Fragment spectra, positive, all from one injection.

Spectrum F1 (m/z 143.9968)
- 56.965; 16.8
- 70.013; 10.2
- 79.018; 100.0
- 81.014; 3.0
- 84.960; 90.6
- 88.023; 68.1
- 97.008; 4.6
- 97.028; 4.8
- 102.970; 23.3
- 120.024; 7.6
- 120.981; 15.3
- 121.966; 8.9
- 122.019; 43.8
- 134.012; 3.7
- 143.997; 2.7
No confident match or formula. RT 227 s.

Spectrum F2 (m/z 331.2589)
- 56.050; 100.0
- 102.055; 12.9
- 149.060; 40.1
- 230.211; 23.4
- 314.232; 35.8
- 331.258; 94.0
Likely formula C17H34N2O4 ([M+H]+, ion C17H35N2O4+). Class: Carboxylic acids and derivatives. RT 232 s.

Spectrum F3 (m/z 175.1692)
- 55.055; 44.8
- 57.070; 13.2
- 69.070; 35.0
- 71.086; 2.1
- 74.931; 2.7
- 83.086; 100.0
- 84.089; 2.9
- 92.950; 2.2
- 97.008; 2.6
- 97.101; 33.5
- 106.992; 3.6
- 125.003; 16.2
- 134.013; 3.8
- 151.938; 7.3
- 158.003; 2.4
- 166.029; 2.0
Likely formula C10H22O2 ([M+H]+, ion C10H23O2+). RT 235 s.
Chance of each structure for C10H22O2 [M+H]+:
- 1,10-Decanediol, OCCCCCCCCCCO 0.07
- 3,7-dimethyloctane-1,7-diol, CC(CCO)CCCC(C)(C)O 0.04
- other 0.89

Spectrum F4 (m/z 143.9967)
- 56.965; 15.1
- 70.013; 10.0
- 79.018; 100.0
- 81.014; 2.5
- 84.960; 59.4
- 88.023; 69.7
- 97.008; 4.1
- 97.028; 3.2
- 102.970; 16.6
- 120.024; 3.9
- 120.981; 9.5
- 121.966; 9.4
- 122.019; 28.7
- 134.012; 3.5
Unknown. RT 257 s.

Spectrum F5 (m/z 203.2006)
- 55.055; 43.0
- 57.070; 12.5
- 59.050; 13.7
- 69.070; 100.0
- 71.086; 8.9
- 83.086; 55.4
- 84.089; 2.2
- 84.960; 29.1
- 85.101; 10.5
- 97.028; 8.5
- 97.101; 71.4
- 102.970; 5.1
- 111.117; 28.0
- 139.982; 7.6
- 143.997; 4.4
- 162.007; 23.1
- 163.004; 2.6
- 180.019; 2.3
Likely formula C12H26O2 ([M+H]+, ion C12H27O2+). RT 289 s.

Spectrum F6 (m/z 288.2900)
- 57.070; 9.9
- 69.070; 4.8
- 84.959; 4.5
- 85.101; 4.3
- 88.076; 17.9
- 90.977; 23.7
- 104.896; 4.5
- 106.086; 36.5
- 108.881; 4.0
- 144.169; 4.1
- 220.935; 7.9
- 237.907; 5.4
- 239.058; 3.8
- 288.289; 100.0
Fragments: 85.101 C6H13+, 69.070 C5H9+, 57.070 C4H9+. Composition C17H38NO2+; not identified further. RT 299 s.

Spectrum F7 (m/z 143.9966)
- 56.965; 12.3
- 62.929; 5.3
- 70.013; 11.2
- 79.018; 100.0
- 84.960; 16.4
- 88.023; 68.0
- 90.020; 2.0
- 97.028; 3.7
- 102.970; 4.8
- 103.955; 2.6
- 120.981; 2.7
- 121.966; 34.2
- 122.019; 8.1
Unassigned. RT 355 s.

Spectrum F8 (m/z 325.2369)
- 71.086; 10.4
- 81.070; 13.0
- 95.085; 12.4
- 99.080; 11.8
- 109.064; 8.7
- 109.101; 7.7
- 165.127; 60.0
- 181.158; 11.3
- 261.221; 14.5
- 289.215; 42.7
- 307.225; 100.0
Fragments: 307.225 C19H31O3+, 165.127 C11H17O+. Likely formula C19H32O4 ([M+H]+, ion C19H33O4+). RT 363 s.

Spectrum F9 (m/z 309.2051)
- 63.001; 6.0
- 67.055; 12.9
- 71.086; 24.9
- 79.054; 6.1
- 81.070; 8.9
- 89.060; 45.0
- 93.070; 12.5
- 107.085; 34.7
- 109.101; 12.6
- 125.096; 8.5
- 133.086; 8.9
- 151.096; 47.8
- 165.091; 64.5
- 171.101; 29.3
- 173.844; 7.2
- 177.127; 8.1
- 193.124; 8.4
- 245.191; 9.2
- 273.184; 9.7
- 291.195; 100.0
Fragments: 291.195 C18H27O3+, 171.101 C9H15O3+, 165.091 C10H13O2+, 151.096 C6H15O4+, 107.085 C8H11+, 71.086 C5H11+. Best ion formula, uncertain: C18H29O4+. RT 369 s.

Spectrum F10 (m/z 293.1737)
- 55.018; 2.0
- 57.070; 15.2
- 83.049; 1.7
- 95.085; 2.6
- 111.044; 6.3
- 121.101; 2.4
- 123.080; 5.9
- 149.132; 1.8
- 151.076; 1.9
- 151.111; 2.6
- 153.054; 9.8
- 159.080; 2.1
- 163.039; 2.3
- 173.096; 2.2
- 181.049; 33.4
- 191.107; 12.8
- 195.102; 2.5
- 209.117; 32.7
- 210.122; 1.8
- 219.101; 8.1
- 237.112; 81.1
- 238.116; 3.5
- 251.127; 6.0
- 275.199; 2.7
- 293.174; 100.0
Composition C17H25O4+; not identified further. RT 383 s.

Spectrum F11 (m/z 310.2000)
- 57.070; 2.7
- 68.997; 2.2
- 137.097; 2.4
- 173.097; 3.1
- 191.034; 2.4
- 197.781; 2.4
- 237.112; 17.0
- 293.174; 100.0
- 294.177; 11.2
Likely formula C17H24O4 ([M+NH4]+, ion C17H28NO4+). RT 384 s.

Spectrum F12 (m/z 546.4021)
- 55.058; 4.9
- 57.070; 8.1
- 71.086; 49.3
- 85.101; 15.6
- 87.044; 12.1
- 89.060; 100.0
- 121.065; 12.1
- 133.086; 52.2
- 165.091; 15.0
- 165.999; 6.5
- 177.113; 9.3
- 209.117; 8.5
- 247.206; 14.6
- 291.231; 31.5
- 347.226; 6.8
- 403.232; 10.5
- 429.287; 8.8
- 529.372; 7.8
Likely formula C29H52O8 ([M+NH4]+, ion C29H56NO8+). RT 402 s.
Chance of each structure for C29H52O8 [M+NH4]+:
- CCCCCCCCCc1ccc(OCCOCCOCCOCCOCCOCCOCCO)cc1 0.49
- CCCCCCC(C)(C)c1ccc(OCCOCCOCCOCCOCCOCCOCCO)cc1 0.06
- CCC(C)CCC(CC)c1ccc(OCCOCCOCCOCCOCCOCCOCCO)cc1 0.05
- CC(C)CCCCCCc1ccc(OCCOCCOCCOCCOCCOCCOCCO)cc1 0.03
- other 0.37

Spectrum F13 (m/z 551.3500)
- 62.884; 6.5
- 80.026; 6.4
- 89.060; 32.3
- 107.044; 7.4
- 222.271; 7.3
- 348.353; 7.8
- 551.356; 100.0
No annotation. RT 405 s.

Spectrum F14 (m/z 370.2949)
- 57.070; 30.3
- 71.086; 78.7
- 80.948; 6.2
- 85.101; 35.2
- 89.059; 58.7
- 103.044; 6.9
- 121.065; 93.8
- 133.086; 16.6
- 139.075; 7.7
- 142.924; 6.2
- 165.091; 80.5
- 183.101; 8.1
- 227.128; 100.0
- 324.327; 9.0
Likely formula C21H36O4 ([M+NH4]+, ion C21H40NO4+). Class: Phenol ethers. RT 408 s.
Chance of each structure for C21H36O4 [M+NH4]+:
- CCCCCCC(C)(C)c1ccc(OCCOCCOCCO)cc1 0.30
- other 0.70

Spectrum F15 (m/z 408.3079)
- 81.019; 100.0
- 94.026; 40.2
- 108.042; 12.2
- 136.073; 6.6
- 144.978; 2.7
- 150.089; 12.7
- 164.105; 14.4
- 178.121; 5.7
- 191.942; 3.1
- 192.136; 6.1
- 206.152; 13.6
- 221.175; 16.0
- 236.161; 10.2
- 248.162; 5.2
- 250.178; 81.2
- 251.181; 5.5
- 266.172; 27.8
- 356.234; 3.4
Unassigned. RT 485 s.

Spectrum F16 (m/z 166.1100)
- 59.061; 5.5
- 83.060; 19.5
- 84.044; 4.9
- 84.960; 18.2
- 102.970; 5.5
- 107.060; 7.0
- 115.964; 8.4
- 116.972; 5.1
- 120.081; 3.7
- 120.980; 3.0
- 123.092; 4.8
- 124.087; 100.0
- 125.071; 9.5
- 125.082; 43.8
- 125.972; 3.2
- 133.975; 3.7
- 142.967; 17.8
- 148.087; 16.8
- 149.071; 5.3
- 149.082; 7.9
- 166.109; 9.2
Composition C7H12N5+; not identified further. RT 524 s.

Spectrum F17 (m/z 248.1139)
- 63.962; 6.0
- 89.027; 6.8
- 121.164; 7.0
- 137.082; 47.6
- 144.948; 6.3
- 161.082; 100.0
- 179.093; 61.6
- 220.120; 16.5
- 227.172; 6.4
Assigned ions: 220.120 C10H14N5O+, 179.093 C8H11N4O+, 161.082 C8H9N4+, 137.082 C6H9N4+. Best ion formula, uncertain: C11H14N5O2+. RT 652 s.

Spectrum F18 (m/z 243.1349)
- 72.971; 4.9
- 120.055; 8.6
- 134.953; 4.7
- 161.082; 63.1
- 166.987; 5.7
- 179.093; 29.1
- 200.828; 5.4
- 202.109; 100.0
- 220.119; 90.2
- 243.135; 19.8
Composition C12H15N6+; not identified further. Another ion of the same compound would help confirm this. RT 675 s.

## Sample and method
Organism: Homo sapiens
Acquired on: Q Exactive
Time: 10:00 h
Material: saliva
Extract: 80% methanol
Title: SEED - Saliva Dataset
